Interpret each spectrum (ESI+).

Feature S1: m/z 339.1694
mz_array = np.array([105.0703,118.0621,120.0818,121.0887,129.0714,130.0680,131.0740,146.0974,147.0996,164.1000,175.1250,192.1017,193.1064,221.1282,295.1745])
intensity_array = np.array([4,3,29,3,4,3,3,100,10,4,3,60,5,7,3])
Ion formula C20H23N2O3+; adduct and structure open. Class: Carboxylic acids and derivatives. Confidence 1.00. Retention 4.6 min.
Peaks: 120.0818 C8H10N+; 146.0974 C10H12N+; 192.1017 C11H14NO2+; 221.1282 C12H17N2O2+
Candidates for C20H22N2O3 [M+H]+, with the chance of each: CC(NC(Cc1ccccc1)C(=O)O)C(=O)N1CCc2ccccc21 (in silico) 13%; other 87%

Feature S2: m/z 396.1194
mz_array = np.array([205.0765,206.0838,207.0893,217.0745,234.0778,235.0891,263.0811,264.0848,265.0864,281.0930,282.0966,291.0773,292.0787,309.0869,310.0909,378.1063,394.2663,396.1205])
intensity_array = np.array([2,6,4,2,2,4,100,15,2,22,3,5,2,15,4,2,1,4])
C20H18N3O6+; most likely C20H17N3O6 as [M+H]+. No structure assigned. Confidence 0.91. Retention 4.6 min.
Peaks: 263.0811 C16H11N2O2+; 281.0930 C16H13N2O3+; 291.0773 C17H11N2O3+; 309.0869 C17H13N2O4+; 396.1205 precursor
Candidates for C20H17N3O6 [M+H]+, with the chance of each: O=C(NC(CO)C(=O)O)c1cc2c([nH]c3ccccc32)c(-c2ccc(CO)o2)n1 (in silico) 20%; other 80%

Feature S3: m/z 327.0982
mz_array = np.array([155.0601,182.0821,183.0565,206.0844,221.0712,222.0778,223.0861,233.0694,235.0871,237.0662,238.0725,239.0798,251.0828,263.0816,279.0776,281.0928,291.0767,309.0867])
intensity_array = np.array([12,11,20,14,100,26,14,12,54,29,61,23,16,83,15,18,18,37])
Ion formula C17H15N2O5+; adduct and structure open. Confidence 0.91. Retention 4.6 min.
Peaks: 155.0601 C10H7N2+; 183.0565 C11H7N2O+; 206.0844 C14H10N2+•; 221.0712 C14H9N2O+; 223.0861 C14H11N2O+; 233.0694 C12H11NO4+•; 235.0871 C15H11N2O+; 237.0662 C14H9N2O2+; 238.0725 C11H12NO5+; 251.0828 C15H11N2O2+; 263.0816 C16H11N2O2+; 279.0776 C16H11N2O3+; 281.0928 C16H13N2O3+; 291.0767 C17H11N2O3+; 309.0867 C17H13N2O4+

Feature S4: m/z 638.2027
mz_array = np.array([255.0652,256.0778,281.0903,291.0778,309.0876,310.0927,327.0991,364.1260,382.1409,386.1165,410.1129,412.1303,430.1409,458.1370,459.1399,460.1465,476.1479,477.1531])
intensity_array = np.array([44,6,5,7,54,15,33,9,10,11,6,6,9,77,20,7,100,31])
Not annotated. Retention 4.7 min.

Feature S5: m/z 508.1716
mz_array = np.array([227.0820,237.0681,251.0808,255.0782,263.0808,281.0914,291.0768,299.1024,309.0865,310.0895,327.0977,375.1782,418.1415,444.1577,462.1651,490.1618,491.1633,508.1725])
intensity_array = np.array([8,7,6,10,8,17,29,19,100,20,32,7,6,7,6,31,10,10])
C26H26N3O8+; most likely C26H25N3O8 as [M+H]+. No structure assigned. Confidence 0.97. Retention 4.7 min.
Peaks: 227.0820 C13H11N2O2+; 251.0808 C15H11N2O2+; 263.0808 C16H11N2O2+; 281.0914 C16H13N2O3+; 291.0768 C17H11N2O3+; 299.1024 C16H15N2O4+; 309.0865 C17H13N2O4+; 327.0977 C17H15N2O5+; 418.1415 C23H20N3O5+; 444.1577 C25H22N3O5+; 462.1651 C25H24N3O6+; 490.1618 C26H24N3O7+; 508.1725 precursor

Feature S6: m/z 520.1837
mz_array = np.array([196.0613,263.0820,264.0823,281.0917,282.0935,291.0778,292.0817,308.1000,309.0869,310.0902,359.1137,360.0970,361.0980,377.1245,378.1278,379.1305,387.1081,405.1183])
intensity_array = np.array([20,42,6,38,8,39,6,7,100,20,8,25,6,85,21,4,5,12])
No annotation. Retention 4.7 min.

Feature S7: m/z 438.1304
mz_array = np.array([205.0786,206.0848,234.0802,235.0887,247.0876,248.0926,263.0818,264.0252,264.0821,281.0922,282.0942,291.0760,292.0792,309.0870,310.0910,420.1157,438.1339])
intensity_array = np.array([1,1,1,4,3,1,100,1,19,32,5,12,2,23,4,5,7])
C22H20N3O7+; most likely C22H19N3O7 as [M+H]+. No structure assigned. Class: Carboxylic acids and derivatives. Confidence 0.95. Retention 4.7 min.
Peaks: 263.0818 C16H11N2O2+; 281.0922 C16H13N2O3+; 291.0760 C17H11N2O3+; 309.0870 C17H13N2O4+; 438.1339 precursor
Candidates for C22H19N3O7 [M+H]+, with the chance of each: O=C(O)CCC(NC(=O)c1cc2c([nH]c3ccccc32)c(-c2ccc(CO)o2)n1)C(=O)O (in silico) 21%; other 79%

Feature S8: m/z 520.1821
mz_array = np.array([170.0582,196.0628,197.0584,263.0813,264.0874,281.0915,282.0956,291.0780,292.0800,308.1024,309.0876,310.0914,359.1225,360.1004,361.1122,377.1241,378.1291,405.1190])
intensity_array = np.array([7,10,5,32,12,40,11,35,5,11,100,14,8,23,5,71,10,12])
No confident match or formula. Retention 4.7 min.

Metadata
Source given for the study: food metagenome
Instrument: maXis
Run details: method: C18 reverse phase UHPLC, ESI positive, Bruker maXis impact HD; extract: ethanol-water (19:1); food category: food_source_plant; material: Miso_fermented_soybean_paste; setting: solid material, frozen
Data set: GFOP - Food - Beverage - Data set 1
Tags: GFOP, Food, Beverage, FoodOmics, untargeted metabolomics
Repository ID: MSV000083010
